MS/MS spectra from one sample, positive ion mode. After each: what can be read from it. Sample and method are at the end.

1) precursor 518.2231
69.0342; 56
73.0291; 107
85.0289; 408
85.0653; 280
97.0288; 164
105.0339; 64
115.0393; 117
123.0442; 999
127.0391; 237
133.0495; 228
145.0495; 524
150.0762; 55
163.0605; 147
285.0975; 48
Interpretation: Ion C23H36NO12+, likely [M+NH4]+ of C23H32O12; structure open. Estimated probability 0.99. Elutes at 302 s.
Peak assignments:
285.0975 = C13H17O7+
163.0605 = C6H11O5+
150.0762 = C5H12NO4+
145.0495 = C6H9O4+
133.0495 = C5H9O4+
123.0442 = C7H7O2+
115.0393 = C5H7O3+
105.0339 = C7H5O+
97.0288 = C5H5O2+
85.0653 = C5H9O+
85.0289 = C4H5O2+
73.0291 = C3H5O2+
69.0342 = C4H5O+

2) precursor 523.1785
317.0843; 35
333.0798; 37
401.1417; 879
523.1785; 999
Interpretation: Ion C23H32NaO12+, likely [M+Na]+ of C23H32O12; structure open. Likely class: Fatty Acyls. Estimated probability 0.99. Elutes at 302 s.
Peak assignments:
523.1785 = C23H32NaO12+ (precursor)
401.1417 = C16H26NaO10+ loss of C7H6O2
333.0798 = C11H18NaO10+ loss of C12H14O2

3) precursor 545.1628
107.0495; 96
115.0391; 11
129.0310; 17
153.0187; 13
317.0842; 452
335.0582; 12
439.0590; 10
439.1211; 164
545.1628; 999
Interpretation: Ion C25H30NaO12+, likely [M+Na]+ of C25H30O12; structure open. Estimated probability 0.94. Elutes at 321 s.
Peak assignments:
545.1628 = C25H30NaO12+ (precursor)
439.1211 = C18H24NaO11+ loss of C7H6O
317.0842 = C11H18NaO9+
107.0495 = C7H7O+

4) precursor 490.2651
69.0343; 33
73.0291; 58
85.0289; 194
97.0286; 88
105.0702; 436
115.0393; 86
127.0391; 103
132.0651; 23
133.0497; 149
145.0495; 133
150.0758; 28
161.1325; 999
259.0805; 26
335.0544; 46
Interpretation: Ion C23H40NO10+, likely [M+NH4]+ of C23H36O10; structure open. Estimated probability 0.99. Elutes at 337 s.
Peak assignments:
161.1325 = C12H17+
145.0495 = C6H9O4+
133.0497 = C5H9O4+
115.0393 = C5H7O3+
105.0702 = C8H9+
97.0286 = C5H5O2+
85.0289 = C4H5O2+
73.0291 = C3H5O2+

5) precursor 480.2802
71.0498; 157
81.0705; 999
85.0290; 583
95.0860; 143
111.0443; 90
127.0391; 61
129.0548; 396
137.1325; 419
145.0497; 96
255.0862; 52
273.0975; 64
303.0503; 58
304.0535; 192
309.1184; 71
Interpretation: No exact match. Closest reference: Linalyl beta-vicianoside, C=CC(C)(CCC=C(C)C)OC1OC(COC2OCC(O)C(O)C2O)C(O)C(O)C1O ([M+NH4]+ 466.2647), shifted by +14.0157 (+CH2). Likely C22H38O10, observed as [M+NH4]+. Probably one more CH2 (methylated form or homolog); the site is not known. The formula is firmer than the structure. Elutes at 343 s.
Peak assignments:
309.1184 = C12H21O9+ loss of C10H21NO
255.0862 = C12H15O6+
145.0497 = C6H9O4+
137.1325 = C10H17+
129.0548 = C6H9O3+
111.0443 = C6H7O2+
95.0860 = C7H11+
85.0290 = C4H5O2+
81.0705 = C6H9+
71.0498 = C4H7O+

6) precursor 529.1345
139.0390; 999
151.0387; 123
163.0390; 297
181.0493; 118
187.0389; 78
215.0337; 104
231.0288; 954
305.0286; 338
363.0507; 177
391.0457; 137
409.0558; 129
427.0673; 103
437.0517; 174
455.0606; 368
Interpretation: Ion formula probably C26H25O12+. Estimated probability 0.77. Elutes at 385 s.
Peak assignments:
455.0606 = C22H15O11+ loss of C4H10O
427.0673 = C21H15O10+ loss of C5H10O2
409.0558 = C21H13O9+ loss of C5H12O3
363.0507 = C20H11O7+ loss of C6H14O5
305.0286 = C14H9O8+
231.0288 = C12H7O5+
215.0337 = C12H7O4+
187.0389 = C11H7O3+
181.0493 = C9H9O4+
163.0390 = C9H7O3+
151.0387 = C8H7O3+
139.0390 = C7H7O3+

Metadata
Species: Arctostaphylos uva-ursi
Mass spectrometer: Orbitrap Fusion
Sample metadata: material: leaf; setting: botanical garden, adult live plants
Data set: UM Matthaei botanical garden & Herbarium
